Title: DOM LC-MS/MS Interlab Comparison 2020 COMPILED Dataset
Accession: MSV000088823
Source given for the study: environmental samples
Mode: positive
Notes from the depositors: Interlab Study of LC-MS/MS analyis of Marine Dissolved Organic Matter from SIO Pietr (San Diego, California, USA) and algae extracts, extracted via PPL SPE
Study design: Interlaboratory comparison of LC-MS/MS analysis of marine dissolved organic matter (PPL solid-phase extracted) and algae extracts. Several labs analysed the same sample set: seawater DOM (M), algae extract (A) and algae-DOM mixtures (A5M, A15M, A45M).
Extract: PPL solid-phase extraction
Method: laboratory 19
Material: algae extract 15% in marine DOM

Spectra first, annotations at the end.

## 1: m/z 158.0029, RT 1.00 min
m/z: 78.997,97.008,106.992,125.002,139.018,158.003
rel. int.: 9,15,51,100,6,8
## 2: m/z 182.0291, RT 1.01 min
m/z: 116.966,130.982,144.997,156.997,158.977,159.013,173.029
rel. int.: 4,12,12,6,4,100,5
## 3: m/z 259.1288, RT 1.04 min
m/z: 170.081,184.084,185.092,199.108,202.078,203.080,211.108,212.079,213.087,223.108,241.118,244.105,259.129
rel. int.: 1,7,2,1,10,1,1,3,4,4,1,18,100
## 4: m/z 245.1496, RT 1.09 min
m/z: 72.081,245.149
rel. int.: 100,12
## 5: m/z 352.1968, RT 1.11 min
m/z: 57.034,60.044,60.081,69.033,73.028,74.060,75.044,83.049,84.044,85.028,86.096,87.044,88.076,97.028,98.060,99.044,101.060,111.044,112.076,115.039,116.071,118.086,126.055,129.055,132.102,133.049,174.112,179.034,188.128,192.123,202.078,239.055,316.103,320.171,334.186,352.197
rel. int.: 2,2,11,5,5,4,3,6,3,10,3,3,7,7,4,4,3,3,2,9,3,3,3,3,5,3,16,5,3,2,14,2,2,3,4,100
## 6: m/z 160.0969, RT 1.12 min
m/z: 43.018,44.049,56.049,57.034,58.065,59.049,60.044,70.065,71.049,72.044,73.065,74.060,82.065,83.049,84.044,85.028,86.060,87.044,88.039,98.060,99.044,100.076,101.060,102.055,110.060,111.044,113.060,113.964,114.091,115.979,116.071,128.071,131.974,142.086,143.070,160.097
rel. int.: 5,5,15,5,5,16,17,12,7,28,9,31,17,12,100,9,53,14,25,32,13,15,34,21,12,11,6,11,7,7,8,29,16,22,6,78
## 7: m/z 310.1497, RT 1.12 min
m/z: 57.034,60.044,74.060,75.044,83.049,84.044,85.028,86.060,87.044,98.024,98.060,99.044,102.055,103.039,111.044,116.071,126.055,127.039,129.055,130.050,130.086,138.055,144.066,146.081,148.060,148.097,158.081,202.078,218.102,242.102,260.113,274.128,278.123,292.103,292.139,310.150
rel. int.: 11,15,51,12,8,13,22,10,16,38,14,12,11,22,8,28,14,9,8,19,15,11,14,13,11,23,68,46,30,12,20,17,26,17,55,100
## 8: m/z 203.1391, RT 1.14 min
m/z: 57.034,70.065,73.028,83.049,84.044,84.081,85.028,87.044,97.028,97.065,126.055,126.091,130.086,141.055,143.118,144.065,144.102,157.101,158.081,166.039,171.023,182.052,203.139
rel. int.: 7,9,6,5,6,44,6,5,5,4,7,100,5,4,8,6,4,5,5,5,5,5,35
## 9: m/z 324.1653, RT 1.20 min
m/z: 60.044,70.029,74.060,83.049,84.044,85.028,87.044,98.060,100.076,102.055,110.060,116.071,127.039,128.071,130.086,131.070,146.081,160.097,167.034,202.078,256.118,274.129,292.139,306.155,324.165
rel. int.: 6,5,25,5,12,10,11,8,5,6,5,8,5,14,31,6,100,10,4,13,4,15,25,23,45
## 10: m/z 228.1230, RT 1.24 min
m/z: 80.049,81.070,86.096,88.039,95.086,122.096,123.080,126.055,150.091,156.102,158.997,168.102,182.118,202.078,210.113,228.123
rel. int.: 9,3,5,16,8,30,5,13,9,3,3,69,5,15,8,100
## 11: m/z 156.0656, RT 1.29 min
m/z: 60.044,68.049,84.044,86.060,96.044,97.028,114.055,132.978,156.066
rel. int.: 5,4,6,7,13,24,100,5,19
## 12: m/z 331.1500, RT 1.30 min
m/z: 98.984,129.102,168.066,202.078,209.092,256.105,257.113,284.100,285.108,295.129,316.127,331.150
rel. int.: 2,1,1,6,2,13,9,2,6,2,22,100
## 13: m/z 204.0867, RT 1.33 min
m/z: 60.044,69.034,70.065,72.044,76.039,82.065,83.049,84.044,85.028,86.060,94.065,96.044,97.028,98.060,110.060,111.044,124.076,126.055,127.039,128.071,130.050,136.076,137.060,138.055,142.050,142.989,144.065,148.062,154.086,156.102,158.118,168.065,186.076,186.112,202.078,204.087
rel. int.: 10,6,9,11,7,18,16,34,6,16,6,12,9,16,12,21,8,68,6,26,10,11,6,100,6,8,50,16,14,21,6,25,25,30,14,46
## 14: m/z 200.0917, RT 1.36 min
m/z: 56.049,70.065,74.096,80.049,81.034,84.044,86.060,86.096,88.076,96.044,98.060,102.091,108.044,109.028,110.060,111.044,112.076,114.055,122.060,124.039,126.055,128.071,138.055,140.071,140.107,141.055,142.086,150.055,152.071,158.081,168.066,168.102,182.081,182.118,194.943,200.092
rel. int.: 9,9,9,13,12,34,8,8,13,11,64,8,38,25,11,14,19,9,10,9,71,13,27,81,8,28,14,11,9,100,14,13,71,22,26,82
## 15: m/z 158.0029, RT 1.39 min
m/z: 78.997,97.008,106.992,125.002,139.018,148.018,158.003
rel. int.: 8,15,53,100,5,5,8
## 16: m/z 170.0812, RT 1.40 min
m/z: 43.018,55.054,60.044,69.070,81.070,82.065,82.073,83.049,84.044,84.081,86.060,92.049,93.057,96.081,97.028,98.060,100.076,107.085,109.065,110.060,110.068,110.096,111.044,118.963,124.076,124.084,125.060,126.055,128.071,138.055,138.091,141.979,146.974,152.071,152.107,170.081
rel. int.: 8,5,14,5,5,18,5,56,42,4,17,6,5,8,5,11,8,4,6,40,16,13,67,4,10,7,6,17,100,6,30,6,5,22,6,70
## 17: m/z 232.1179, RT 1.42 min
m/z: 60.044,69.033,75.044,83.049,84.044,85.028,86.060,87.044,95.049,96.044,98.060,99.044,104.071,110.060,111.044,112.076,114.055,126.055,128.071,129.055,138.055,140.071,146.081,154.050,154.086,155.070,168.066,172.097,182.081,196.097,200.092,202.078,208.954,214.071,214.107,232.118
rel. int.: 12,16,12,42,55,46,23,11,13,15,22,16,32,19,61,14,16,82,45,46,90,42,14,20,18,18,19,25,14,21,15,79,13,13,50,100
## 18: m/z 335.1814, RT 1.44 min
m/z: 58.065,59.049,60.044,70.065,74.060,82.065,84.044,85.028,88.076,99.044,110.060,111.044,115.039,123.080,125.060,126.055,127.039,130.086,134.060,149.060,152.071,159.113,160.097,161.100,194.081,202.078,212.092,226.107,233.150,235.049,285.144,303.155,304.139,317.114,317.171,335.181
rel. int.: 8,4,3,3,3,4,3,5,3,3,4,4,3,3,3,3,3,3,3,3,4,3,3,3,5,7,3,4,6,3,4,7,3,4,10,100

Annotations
1 (158.0029): No confident match or formula.
2 (182.0291): Not annotated.
3 (259.1288): Likely formula C11H18N2O5 ([M+H]+, ion C11H19N2O5+).
Fragment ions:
259.129 C11H19N2O5+ precursor
244.105 C10H16N2O5+•
241.118 C11H17N2O4+ (loss of H2O)
223.108 C11H15N2O3+ (loss of 2 H2O)
213.087 C9H13N2O4+ (loss of C2H6O)
212.079 C9H12N2O4+•
211.108 C10H15N2O3+ (loss of CH4O2)
199.108 C9H15N2O3+ (loss of C2H4O2)
185.092 C8H13N2O3+ (loss of C3H6O2)
184.084 C8H12N2O3+•
170.081 C8H12NO3+ (loss of C3H7NO2)
Ranked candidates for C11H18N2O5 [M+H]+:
aplysiapalythine C, CN=C1CC(O)(CO)CC(NCC(=O)O)=C1OC, p=0.29
COC1=C(NC=C(O)CO)CC(O)(CO)CC1=N (in silico), p=0.06
other, p=0.65
4 (245.1496): The ion is C11H21N2O4+.
Fragment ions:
245.149 C11H21N2O4+ precursor
72.081 C4H10N+ (loss of C7H11NO4)
5 (352.1968): The ion is C15H30NO8+.
Fragment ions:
352.197 C15H30NO8+ precursor
334.186 C15H28NO7+ (loss of H2O)
320.171 C14H26NO7+ (loss of CH4O)
192.123 C8H18NO4+ (loss of C7H12O4)
188.128 C9H18NO3+ (loss of C6H12O5)
179.034 C9H7O4+ (loss of C6H23NO4)
174.112 C8H16NO3+ (loss of C7H14O5)
133.049 C5H9O4+
132.102 C6H14NO2+
129.055 C6H9O3+
126.055 C6H8NO2+
118.086 C5H12NO2+
116.071 C5H10NO2+
115.039 C5H7O3+
112.076 C6H10NO+
111.044 C6H7O2+
101.060 C5H9O2+
99.044 C5H7O2+
98.060 C5H8NO+
97.028 C5H5O2+
88.076 C4H10NO+
87.044 C4H7O2+
86.096 C5H12N+
85.028 C4H5O2+
84.044 C4H6NO+
83.049 C5H7O+
75.044 C3H7O2+
74.060 C3H8NO+
73.028 C3H5O2+
69.033 C4H5O+
60.081 C3H10N+
60.044 C2H6NO+
57.034 C3H5O+
6 (160.0969): The ion is C7H14NO3+.
Fragment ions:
160.097 C7H14NO3+ precursor
143.070 C7H11O3+ (loss of NH3)
142.086 C7H12NO2+ (loss of H2O)
128.071 C6H10NO2+ (loss of CH4O)
116.071 C5H10NO2+ (loss of C2H4O)
114.091 C6H12NO+ (loss of CH2O2)
113.060 C6H9O2+ (loss of CH5NO)
111.044 C6H7O2+ (loss of CH7NO)
110.060 C6H8NO+ (loss of CH6O2)
102.055 C4H8NO2+ (loss of C3H6O)
101.060 C5H9O2+ (loss of C2H5NO)
100.076 C5H10NO+ (loss of C2H4O2)
99.044 C5H7O2+ (loss of C2H7NO)
98.060 C5H8NO+ (loss of C2H6O2)
88.039 C3H6NO2+ (loss of C4H8O)
87.044 C4H7O2+ (loss of C3H7NO)
86.060 C4H8NO+ (loss of C3H6O2)
85.028 C4H5O2+ (loss of C3H9NO)
84.044 C4H6NO+ (loss of C3H8O2)
83.049 C5H7O+ (loss of C2H7NO2)
82.065 C5H8N+ (loss of C2H6O3)
74.060 C3H8NO+ (loss of C4H6O2)
73.065 C4H9O+ (loss of C3H5NO2)
72.044 C3H6NO+ (loss of C4H8O2)
71.049 C4H7O+ (loss of C3H7NO2)
70.065 C4H8N+ (loss of C3H6O3)
60.044 C2H6NO+ (loss of C5H8O2)
59.049 C3H7O+ (loss of C4H7NO2)
58.065 C3H8N+ (loss of C4H6O3)
57.034 C3H5O+ (loss of C4H9NO2)
56.049 C3H6N+ (loss of C4H8O3)
44.049 C2H6N+ (loss of C5H8O3)
43.018 C2H3O+ (loss of C5H11NO2)
7 (310.1497): No annotation.
8 (203.1391): The ion is C9H19N2O3+.
Fragment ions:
203.139 C9H19N2O3+ precursor
158.081 C7H12NO3+ (loss of C2H7N)
144.102 C7H14NO2+ (loss of C2H5NO)
144.065 C6H10NO3+ (loss of C3H9N)
143.118 C7H15N2O+ (loss of C2H4O2)
130.086 C6H12NO2+ (loss of C3H7NO)
126.091 C7H12NO+ (loss of C2H7NO2)
126.055 C6H8NO2+ (loss of C3H11NO)
97.065 C6H9O+ (loss of C3H10N2O2)
97.028 C5H5O2+ (loss of C4H14N2O)
87.044 C4H7O2+ (loss of C5H12N2O)
85.028 C4H5O2+ (loss of C5H14N2O)
84.081 C5H10N+ (loss of C4H9NO3)
84.044 C4H6NO+ (loss of C5H13NO2)
83.049 C5H7O+ (loss of C4H12N2O2)
73.028 C3H5O2+ (loss of C6H14N2O)
70.065 C4H8N+ (loss of C5H11NO3)
57.034 C3H5O+ (loss of C6H14N2O2)
9 (324.1653): The ion is C13H26NO8+.
Fragment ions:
324.165 C13H26NO8+ precursor
306.155 C13H24NO7+ (loss of H2O)
292.139 C12H22NO7+ (loss of CH4O)
274.129 C12H20NO6+ (loss of CH6O2)
256.118 C12H18NO5+ (loss of CH8O3)
167.034 C8H7O4+ (loss of C5H19NO4)
160.097 C7H14NO3+ (loss of C6H12O5)
146.081 C6H12NO3+ (loss of C7H14O5)
131.070 C6H11O3+ (loss of C7H15NO5)
130.086 C6H12NO2+ (loss of C7H14O6)
128.071 C6H10NO2+ (loss of C7H16O6)
127.039 C6H7O3+ (loss of C7H19NO5)
116.071 C5H10NO2+
110.060 C6H8NO+
102.055 C4H8NO2+
100.076 C5H10NO+
98.060 C5H8NO+
87.044 C4H7O2+
85.028 C4H5O2+
84.044 C4H6NO+
83.049 C5H7O+
74.060 C3H8NO+
70.029 C3H4NO+
60.044 C2H6NO+
10 (228.1230): The ion is C11H18NO4+.
Fragment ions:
228.123 C11H18NO4+ precursor
210.113 C11H16NO3+ (loss of H2O)
182.118 C10H16NO2+ (loss of CH2O2)
168.102 C9H14NO2+ (loss of C2H4O2)
156.102 C8H14NO2+ (loss of C3H4O2)
150.091 C9H12NO+ (loss of C2H6O3)
126.055 C6H8NO2+ (loss of C5H10O2)
122.096 C8H12N+ (loss of C3H6O4)
95.086 C7H11+ (loss of C4H7NO4)
88.039 C3H6NO2+ (loss of C8H12O2)
86.096 C5H12N+ (loss of C6H6O4)
81.070 C6H9+ (loss of C5H9NO4)
80.049 C5H6N+ (loss of C6H12O4)
11 (156.0656): The ion is C7H10NO3+.
Fragment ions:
156.066 C7H10NO3+ precursor
114.055 C5H8NO2+ (loss of C2H2O)
97.028 C5H5O2+ (loss of C2H5NO)
96.044 C5H6NO+ (loss of C2H4O2)
86.060 C4H8NO+ (loss of C3H2O2)
84.044 C4H6NO+ (loss of C3H4O2)
68.049 C4H6N+ (loss of C3H4O3)
60.044 C2H6NO+ (loss of C5H4O2)
12 (331.1500): Likely formula C14H22N2O7 ([M+H]+, ion C14H23N2O7+).
Fragment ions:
331.150 C14H23N2O7+ precursor
316.127 C13H20N2O7+•
295.129 C14H19N2O5+ (loss of 2 H2O)
285.108 C12H17N2O6+ (loss of C2H6O)
257.113 C11H17N2O5+ (loss of C3H6O2)
256.105 C11H16N2O5+•
209.092 C10H13N2O3+ (loss of C4H10O4)
168.066 C8H10NO3+ (loss of C6H13NO4)
129.102 C6H13N2O+
13 (204.0867): The ion is C8H14NO5+.
Fragment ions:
204.087 C8H14NO5+ precursor
186.076 C8H12NO4+ (loss of H2O)
168.065 C8H10NO3+ (loss of 2 H2O)
144.065 C6H10NO3+ (loss of C2H4O2)
142.050 C6H8NO3+ (loss of C2H6O2)
138.055 C7H8NO2+ (loss of CH6O3)
130.050 C5H8NO3+ (loss of C3H6O2)
128.071 C6H10NO2+ (loss of C2H4O3)
127.039 C6H7O3+ (loss of C2H7NO2)
126.055 C6H8NO2+ (loss of C2H6O3)
124.076 C7H10NO+ (loss of CH4O4)
111.044 C6H7O2+ (loss of C2H7NO3)
110.060 C6H8NO+ (loss of C2H6O4)
98.060 C5H8NO+ (loss of C3H6O4)
97.028 C5H5O2+ (loss of C3H9NO3)
96.044 C5H6NO+ (loss of C3H8O4)
94.065 C6H8N+ (loss of C2H6O5)
86.060 C4H8NO+ (loss of C4H6O4)
85.028 C4H5O2+ (loss of C4H9NO3)
84.044 C4H6NO+ (loss of C4H8O4)
83.049 C5H7O+ (loss of C3H7NO4)
82.065 C5H8N+ (loss of C3H6O5)
76.039 C2H6NO2+ (loss of C6H8O3)
72.044 C3H6NO+ (loss of C5H8O4)
70.065 C4H8N+ (loss of C4H6O5)
69.034 C4H5O+ (loss of C4H9NO4)
60.044 C2H6NO+ (loss of C6H8O4)
14 (200.0917): The ion is C9H14NO4+. Possibly formed in the source.
Fragment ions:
200.092 C9H14NO4+ precursor
182.081 C9H12NO3+ (loss of H2O)
168.066 C8H10NO3+ (loss of CH4O)
158.081 C7H12NO3+ (loss of C2H2O)
152.071 C8H10NO2+ (loss of CH4O2)
150.055 C8H8NO2+ (loss of CH6O2)
142.086 C7H12NO2+ (loss of C2H2O2)
141.055 C7H9O3+ (loss of C2H5NO)
140.071 C7H10NO2+ (loss of C2H4O2)
138.055 C7H8NO2+ (loss of C2H6O2)
128.071 C6H10NO2+ (loss of C3H4O2)
126.055 C6H8NO2+ (loss of C3H6O2)
124.039 C6H6NO2+ (loss of C3H8O2)
122.060 C7H8NO+ (loss of C2H6O3)
114.055 C5H8NO2+ (loss of C4H6O2)
112.076 C6H10NO+ (loss of C3H4O3)
111.044 C6H7O2+ (loss of C3H7NO2)
110.060 C6H8NO+ (loss of C3H6O3)
109.028 C6H5O2+ (loss of C3H9NO2)
108.044 C6H6NO+ (loss of C3H8O3)
102.091 C5H12NO+ (loss of C4H2O3)
98.060 C5H8NO+ (loss of C4H6O3)
96.044 C5H6NO+ (loss of C4H8O3)
88.076 C4H10NO+ (loss of C5H4O3)
86.096 C5H12N+ (loss of C4H2O4)
86.060 C4H8NO+ (loss of C5H6O3)
84.044 C4H6NO+ (loss of C5H8O3)
81.034 C5H5O+ (loss of C4H9NO3)
80.049 C5H6N+ (loss of C4H8O4)
70.065 C4H8N+ (loss of C5H6O4)
56.049 C3H6N+ (loss of C6H8O4)
15 (158.0029): Unknown.
16 (170.0812): The ion is C8H12NO3+.
Fragment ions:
170.081 C8H12NO3+ precursor
152.071 C8H10NO2+ (loss of H2O)
138.055 C7H8NO2+ (loss of CH4O)
128.071 C6H10NO2+ (loss of C2H2O)
126.055 C6H8NO2+ (loss of C2H4O)
125.060 C7H9O2+ (loss of CH3NO)
124.076 C7H10NO+ (loss of CH2O2)
111.044 C6H7O2+ (loss of C2H5NO)
110.060 C6H8NO+ (loss of C2H4O2)
109.065 C7H9O+ (loss of CH3NO2)
100.076 C5H10NO+ (loss of C3H2O2)
98.060 C5H8NO+ (loss of C3H4O2)
97.028 C5H5O2+ (loss of C3H7NO)
96.081 C6H10N+ (loss of C2H2O3)
92.049 C6H6N+ (loss of C2H6O3)
86.060 C4H8NO+ (loss of C4H4O2)
84.081 C5H10N+ (loss of C3H2O3)
84.044 C4H6NO+ (loss of C4H6O2)
83.049 C5H7O+ (loss of C3H5NO2)
82.065 C5H8N+ (loss of C3H4O3)
81.070 C6H9+ (loss of C2H3NO3)
69.070 C5H9+ (loss of C3H3NO3)
60.044 C2H6NO+ (loss of C6H6O2)
55.054 C4H7+ (loss of C4H5NO3)
43.018 C2H3O+ (loss of C6H9NO2)
17 (232.1179): The ion is C10H18NO5+.
Fragment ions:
232.118 C10H18NO5+ precursor
214.107 C10H16NO4+ (loss of H2O)
200.092 C9H14NO4+ (loss of CH4O)
196.097 C10H14NO3+ (loss of 2 H2O)
182.081 C9H12NO3+ (loss of CH6O2)
172.097 C8H14NO3+ (loss of C2H4O2)
168.066 C8H10NO3+ (loss of C2H8O2)
155.070 C8H11O3+ (loss of C2H7NO2)
154.086 C8H12NO2+ (loss of C2H6O3)
154.050 C7H8NO3+ (loss of C3H10O2)
146.081 C6H12NO3+ (loss of C4H6O2)
140.071 C7H10NO2+ (loss of C3H8O3)
138.055 C7H8NO2+ (loss of C3H10O3)
129.055 C6H9O3+ (loss of C4H9NO2)
128.071 C6H10NO2+ (loss of C4H8O3)
126.055 C6H8NO2+ (loss of C4H10O3)
114.055 C5H8NO2+ (loss of C5H10O3)
112.076 C6H10NO+ (loss of C4H8O4)
111.044 C6H7O2+ (loss of C4H11NO3)
110.060 C6H8NO+ (loss of C4H10O4)
104.071 C4H10NO2+ (loss of C6H8O3)
99.044 C5H7O2+ (loss of C5H11NO3)
98.060 C5H8NO+ (loss of C5H10O4)
96.044 C5H6NO+ (loss of C5H12O4)
95.049 C6H7O+ (loss of C4H11NO4)
87.044 C4H7O2+ (loss of C6H11NO3)
86.060 C4H8NO+ (loss of C6H10O4)
85.028 C4H5O2+ (loss of C6H13NO3)
84.044 C4H6NO+ (loss of C6H12O4)
83.049 C5H7O+ (loss of C5H11NO4)
75.044 C3H7O2+ (loss of C7H11NO3)
69.033 C4H5O+ (loss of C6H13NO4)
60.044 C2H6NO+ (loss of C8H12O4)
18 (335.1814): The ion is C14H27N2O7+. This ion alone may not settle the call.
Fragment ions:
335.181 C14H27N2O7+ precursor
317.171 C14H25N2O6+ (loss of H2O)
304.139 C13H22NO7+ (loss of CH5N)
303.155 C13H23N2O6+ (loss of CH4O)
285.144 C13H21N2O5+ (loss of CH6O2)
233.150 C10H21N2O4+ (loss of C4H6O3)
226.107 C11H16NO4+ (loss of C3H11NO3)
160.097 C7H14NO3+ (loss of C7H13NO4)
159.113 C7H15N2O2+ (loss of C7H12O5)
152.071 C8H10NO2+ (loss of C6H17NO5)
149.060 C9H9O2+ (loss of C5H18N2O5)
134.060 C8H8NO+
130.086 C6H12NO2+
127.039 C6H7O3+
126.055 C6H8NO2+
125.060 C7H9O2+
115.039 C5H7O3+
111.044 C6H7O2+
110.060 C6H8NO+
99.044 C5H7O2+
88.076 C4H10NO+
85.028 C4H5O2+
84.044 C4H6NO+
82.065 C5H8N+
74.060 C3H8NO+
70.065 C4H8N+
60.044 C2H6NO+
59.049 C3H7O+
58.065 C3H8N+
